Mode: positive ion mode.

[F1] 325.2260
INTENSE (over 50%): [86.0963 [C5H12N+]]
MODERATE (15 to 50%): [91.0542 [C7H7+ benzyl/tropylium] 233.1646 [C14H21N2O+ (loss of C7H8)]]
FAINT (up to 15%): [84.0807 [C5H10N+] 325.2274 [precursor]]
ID: C21H29N2O, seen as [M]+; assigned to Denatonium, CC[N+](CC)(CC(=O)Nc1c(C)cccc1C)Cc1ccccc1. Likely class: Carboxylic acids and derivatives. RT 4.5 min.
Candidates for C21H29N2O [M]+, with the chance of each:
Denatonium, CC[N+](CC)(CC(=O)Nc1c(C)cccc1C)Cc1ccccc1 0.90
something else 0.10

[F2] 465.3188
INTENSE (over 50%): [253.1953 [C19H25+] 271.2056 [C19H27O+] 287.2003 [C19H27O2+] 289.2160 [C19H29O2+]]
MODERATE (15 to 50%): [109.0647 [C7H9O+] 269.1898 305.2113 [C19H29O3+]]
FAINT (up to 15%): [121.1008 [C9H13+] 133.0648 [C9H9O+] 145.1004 [C11H13+] 159.1162 [C12H15+] 251.1786 [C19H23+] 393.2783 [C27H37O2+ (loss of H8O4)] 429.2958 447.3111 [C27H43O5+ (loss of H2O)]]
ID: Composition C27H45O6+; not identified further. RT 4.6 min.

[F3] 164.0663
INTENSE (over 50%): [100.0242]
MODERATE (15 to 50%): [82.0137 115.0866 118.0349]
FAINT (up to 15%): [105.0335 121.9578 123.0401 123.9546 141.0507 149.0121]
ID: Not annotated. RT 4.6 min.

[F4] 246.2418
INTENSE (over 50%): [228.2320 [C14H30NO+ (loss of H2O)] 246.2425 [precursor]]
MODERATE (15 to 50%): [62.0602 [C2H8NO+] 74.0600 [C3H8NO+] 97.1011 [C7H13+]]
FAINT (up to 15%): [55.0546 [C4H7+] 69.0700 [C5H9+] 83.0854 [C6H11+] 111.1166 [C8H15+] 222.9926]
ID: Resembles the [M+H]+ spectrum of N-(10-hydroxy-10-methylundecyl)acetamide (CC(=O)NCCCCCCCCCC(C)(C)O, m/z 244.2271); the precursor differs by +H2. So [M+H]+ of C14H31NO2. The scaffold is a hypothesis. RT 4.5 min.

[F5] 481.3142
INTENSE (over 50%): [113.0597 [C6H9O2+] 267.1742 285.1840 287.2005 [C19H27O2+]]
MODERATE (15 to 50%): [85.0648 [C5H9O+] 109.0649 [C7H9O+] 249.1632 [C19H21+] 251.1780 269.1892 297.2205 303.1946 [C19H27O3+] 305.2122 315.2319 [C21H31O2+] 409.2708 463.3063 [C27H43O6+ (loss of H2O)]]
FAINT (up to 15%): [67.0543 [C5H7+] 95.0490 [C6H7O+] 97.1014 [C7H13+] 121.1007 [C9H13+] 125.0962 [C8H13O+] 145.1014 [C11H13+] 159.1168 [C12H15+] 161.1326 [C12H17+] 209.1329 [C16H17+] 279.2115 313.2191 317.2103 [C20H29O3+] 391.2621 [C27H35O2+ (loss of H10O5)] 405.2622 [C24H37O5+ (loss of C3H8O2)] 427.2833 [C27H39O4+ (loss of 3 H2O)] 445.2937 [C27H41O5+ (loss of 2 H2O)] 481.3169 [precursor]]
ID: Composition C27H45O7+; not identified further. Likely class: Steroids and steroid derivatives. RT 4.5 min.

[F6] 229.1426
INTENSE (over 50%): [95.0855 [C7H11+] 155.1066 [C9H15O2+ (loss of C3H6O2)]]
MODERATE (15 to 50%): [93.0698 [C7H9+] 109.1011 [C8H13+] 119.0855 [C9H11+] 137.0960 [C9H13O+ (loss of C3H8O3)] 164.9844 209.0596 229.1432 [precursor]]
FAINT (up to 15%): [55.0545 [C4H7+] 57.0337 [C3H5O+] 67.0544 [C5H7+] 69.0335 [C4H5O+] 71.0492 [C4H7O+] 85.0284 [C4H5O2+] 99.0440 [C5H7O2+] 101.0599 [C5H9O2+] 113.0595 [C6H9O2+] 113.9635 115.0867 188.0008]
ID: Ion C12H21O4+, likely [M+H]+ of C12H20O4; structure open. RT 4.5 min.

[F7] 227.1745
INTENSE (over 50%): [86.0964 [C5H12N+] 227.1754 [precursor]]
MODERATE (15 to 50%): [182.1539 [C11H20NO+ (loss of CH3NO)] 199.1803 [C11H23N2O+ (loss of CO)]]
FAINT (up to 15%): [113.9641 114.0913 [C6H12NO+] 154.1589 [C10H20N+ (loss of C2H3NO2)]]
ID: Ion C12H23N2O2+, likely [M+H]+ of C12H22N2O2; structure open. Likely class: Carboxylic acids and derivatives. RT 4.3 min.
Candidates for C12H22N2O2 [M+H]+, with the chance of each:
Cyclo(L-leucyl-leucyl), CC(C)CC1NC(=O)C(CC(C)C)NC1=O 0.51
Cyclo-(Leu-Ile), CCC(C)C1N=C(O)C(CC(C)C)N=C1O 0.04
something else 0.45

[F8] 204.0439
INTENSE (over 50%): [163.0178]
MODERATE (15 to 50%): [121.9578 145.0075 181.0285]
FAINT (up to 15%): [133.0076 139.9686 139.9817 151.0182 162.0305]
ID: Unassigned. RT 4.4 min.

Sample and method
Source: Ceratotherium simum
Mass spectrometer: Q Exactive
Method: LC-MS/MS, Q Exactive, DDA
Material: feces
Extract: 50% methanol
Project: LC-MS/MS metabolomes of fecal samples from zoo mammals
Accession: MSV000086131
